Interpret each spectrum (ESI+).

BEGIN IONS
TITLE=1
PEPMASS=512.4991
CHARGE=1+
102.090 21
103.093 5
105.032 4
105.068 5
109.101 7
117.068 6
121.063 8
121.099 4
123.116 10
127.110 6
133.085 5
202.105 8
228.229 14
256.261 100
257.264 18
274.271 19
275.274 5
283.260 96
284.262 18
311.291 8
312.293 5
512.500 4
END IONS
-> Composition C32H66NO3+; not identified further. RT 60 s. Collision energy 39.
Peak formulas, by exact mass: 102.090 C5H12NO+; 105.068 C8H9+; 109.101 C8H13+; 121.063 C8H9O+; 123.116 C9H15+; 127.110 C8H15O+; 256.261 C16H34NO+; 274.271 C16H36NO2+; 283.260 C18H35O2+; 311.291 C20H39O2+; 512.500 C32H66NO3+ precursor

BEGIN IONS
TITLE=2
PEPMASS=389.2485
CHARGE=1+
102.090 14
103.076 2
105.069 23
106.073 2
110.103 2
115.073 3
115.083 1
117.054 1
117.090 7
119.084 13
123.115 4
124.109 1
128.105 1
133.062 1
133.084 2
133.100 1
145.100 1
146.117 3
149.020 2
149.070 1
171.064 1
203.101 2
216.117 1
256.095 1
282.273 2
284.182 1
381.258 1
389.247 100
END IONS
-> The ion is best explained as C16H33N6O5+. RT 67 s. Collision energy 29.
Peak formulas, by exact mass: 102.090 C5H12NO+; 105.069 C8H9+; 117.054 C5H9O3+; 117.090 C6H13O2+; 119.084 C9H11+; 123.115 C9H15+; 128.105 C7H14NO+; 133.084 C6H13O3+; 133.100 C10H13+; 145.100 C11H13+; 146.117 C7H16NO2+; 149.070 C8H9N2O+; 171.064 C8H11O4+; 389.247 C16H33N6O5+ precursor

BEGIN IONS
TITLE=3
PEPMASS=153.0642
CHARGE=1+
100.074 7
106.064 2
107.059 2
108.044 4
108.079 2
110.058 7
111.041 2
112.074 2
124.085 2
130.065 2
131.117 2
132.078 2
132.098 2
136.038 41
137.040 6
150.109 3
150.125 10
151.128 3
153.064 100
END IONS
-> Composition C7H9N2O2+; not identified further. RT 85 s. Collision energy 10.
Peak formulas, by exact mass: 107.059 C6H7N2+; 108.044 C6H6NO+; 136.038 C7H6NO2+; 153.064 C7H9N2O2+ precursor

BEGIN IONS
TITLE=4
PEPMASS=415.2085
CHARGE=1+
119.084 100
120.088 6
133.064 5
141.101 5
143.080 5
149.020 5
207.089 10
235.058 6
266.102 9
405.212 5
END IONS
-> Composition C24H31O6+; not identified further. RT 101 s. Collision energy 31.
Peak formulas, by exact mass: 119.084 C9H11+; 133.064 C9H9O+; 235.058 C12H11O5+

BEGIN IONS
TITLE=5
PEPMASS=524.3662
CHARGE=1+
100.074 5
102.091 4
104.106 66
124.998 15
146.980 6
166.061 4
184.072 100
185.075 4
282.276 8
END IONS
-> Composition C26H55NO7P+; not identified further. Likely class: Glycerophospholipids. RT 271 s. Collision energy 39.
Peak formulas, by exact mass: 100.074 C5H10NO+; 102.091 C5H12NO+; 104.106 C5H14NO+; 124.998 C2H6O4P+; 166.061 C5H13NO3P+; 184.072 C5H15NO4P+; 282.276 C18H36NO+

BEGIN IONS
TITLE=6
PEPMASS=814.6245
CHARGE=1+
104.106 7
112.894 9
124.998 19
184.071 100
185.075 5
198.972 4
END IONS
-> [M+H]+ of PC 38:2, C46H88NO8P (rule-based lipid annotation). Only the total of carbons and double bonds is known. RT 272 s. Collision energy 63.
Peak formulas, by exact mass: 104.106 C5H14NO+; 124.998 C2H6O4P+; 184.071 C5H15NO4P+

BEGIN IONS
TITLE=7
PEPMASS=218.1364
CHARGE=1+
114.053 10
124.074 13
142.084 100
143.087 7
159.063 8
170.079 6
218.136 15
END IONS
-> Composition C10H20NO4+; not identified further. RT 346 s. Collision energy 15.
Peak formulas, by exact mass: 114.053 C5H8NO2+; 124.074 C7H10NO+; 142.084 C7H12NO2+; 159.063 C7H11O4+; 218.136 C10H20NO4+ precursor

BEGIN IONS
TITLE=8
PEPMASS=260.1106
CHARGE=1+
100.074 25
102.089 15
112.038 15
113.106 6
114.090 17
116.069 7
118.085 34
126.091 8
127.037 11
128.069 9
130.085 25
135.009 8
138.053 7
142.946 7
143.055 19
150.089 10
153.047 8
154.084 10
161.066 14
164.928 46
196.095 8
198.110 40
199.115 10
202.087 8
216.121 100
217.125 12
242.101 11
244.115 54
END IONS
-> Composition C11H18NO6+; not identified further. RT 432 s. Collision energy 18.
Peak formulas, by exact mass: 100.074 C5H10NO+; 112.038 C5H6NO2+; 114.090 C6H12NO+; 116.069 C5H10NO2+; 118.085 C5H12NO2+; 126.091 C7H12NO+; 127.037 C6H7O3+; 128.069 C6H10NO2+; 130.085 C6H12NO2+; 138.053 C7H8NO2+; 150.089 C9H12NO+; 154.084 C8H12NO2+; 196.095 C10H14NO3+; 198.110 C10H16NO3+; 216.121 C10H18NO4+; 242.101 C11H16NO5+

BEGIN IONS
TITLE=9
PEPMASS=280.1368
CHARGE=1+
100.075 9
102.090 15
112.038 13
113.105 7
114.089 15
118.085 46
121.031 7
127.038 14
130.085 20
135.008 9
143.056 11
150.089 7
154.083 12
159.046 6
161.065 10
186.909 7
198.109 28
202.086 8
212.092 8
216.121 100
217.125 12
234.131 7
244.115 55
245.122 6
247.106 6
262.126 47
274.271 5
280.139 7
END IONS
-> Likely formula C11H21NO7 ([M+H]+, ion C11H22NO7+). RT 434 s. Collision energy 20.
Possible structures for C11H21NO7 [M+H]+ (probability): 0.10 CC(C)C(NCC(=O)C(O)C(O)C(O)CO)C(=O)O; 0.08 N-(1-Deoxy-1-fructosyl)valine, CC(C)C(NCC1(O)OC(CO)C(O)C1O)C(=O)O; 0.03 N-(1-deoxy-fructopyranos-1-yl)-valine betaine, CC(C)C(NCC1(O)OCC(O)C(O)C1O)C(=O)O; 0.79 none of these
Peak formulas, by exact mass: 100.075 C5H10NO+; 102.090 C5H12NO+; 112.038 C5H6NO2+; 114.089 C6H12NO+; 118.085 C5H12NO2+; 127.038 C6H7O3+; 130.085 C6H12NO2+; 150.089 C9H12NO+; 216.121 C10H18NO4+; 234.131 C10H20NO5+; 244.115 C11H18NO5+; 262.126 C11H20NO6+; 280.139 C11H22NO7+ precursor

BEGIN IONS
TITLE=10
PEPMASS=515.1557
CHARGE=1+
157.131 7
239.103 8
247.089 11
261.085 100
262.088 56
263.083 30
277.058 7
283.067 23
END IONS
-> Composition C16H36KN4O8S2+; not identified further. This ion alone may not settle the call. RT 456 s. Collision energy 39.
Peak formulas, by exact mass: 157.131 C8H17N2O+; 262.088 C14H16NO2S+

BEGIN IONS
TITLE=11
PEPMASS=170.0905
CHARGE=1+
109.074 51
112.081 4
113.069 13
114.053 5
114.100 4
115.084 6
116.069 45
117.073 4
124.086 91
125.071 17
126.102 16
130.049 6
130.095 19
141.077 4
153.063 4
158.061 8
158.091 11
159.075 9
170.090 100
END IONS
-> Likely formula C7H11N3O2 ([M+H]+, ion C7H12N3O2+). RT 469 s. Collision energy 11.
Possible structures (probability): 0.07 1-Methyl-L-histidine, Cn1cnc(CC(N)C(=O)O)c1 as [M+H]+; 0.04 3-methylhistidine, C[n+]1c[nH]cc1CC(N)C(=O)O as [M+H]+; 0.89 none of these
Peak formulas, by exact mass: 109.074 C6H9N2+; 113.069 C5H9N2O+; 116.069 C5H10NO2+; 124.086 C6H10N3+; 126.102 C6H12N3+; 170.090 C7H12N3O2+ precursor

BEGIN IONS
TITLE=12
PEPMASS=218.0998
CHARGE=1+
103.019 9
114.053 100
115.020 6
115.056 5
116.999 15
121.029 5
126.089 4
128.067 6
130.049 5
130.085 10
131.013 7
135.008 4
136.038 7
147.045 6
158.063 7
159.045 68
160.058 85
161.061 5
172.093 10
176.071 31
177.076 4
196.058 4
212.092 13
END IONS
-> Likely formula C9H15NO5 ([M+H]+, ion C9H16NO5+). RT 721 s. Collision energy 15.
Possible structures for C9H15NO5 [M+H]+ (probability): 0.18 CC(=O)CC(C)NC(CC(=O)O)C(=O)O; 0.82 none of these
Peak formulas, by exact mass: 114.053 C5H8NO2+; 130.049 C5H8NO3+; 130.085 C6H12NO2+; 136.038 C7H6NO2+; 160.058 C6H10NO4+

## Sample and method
Sample origin: Homo sapiens
Mass spectrometer: Agilent 6550 QTOF
Clinical group: unexplained infertility
Method: HILIC positive mode
Material: follicular fluid
Sample: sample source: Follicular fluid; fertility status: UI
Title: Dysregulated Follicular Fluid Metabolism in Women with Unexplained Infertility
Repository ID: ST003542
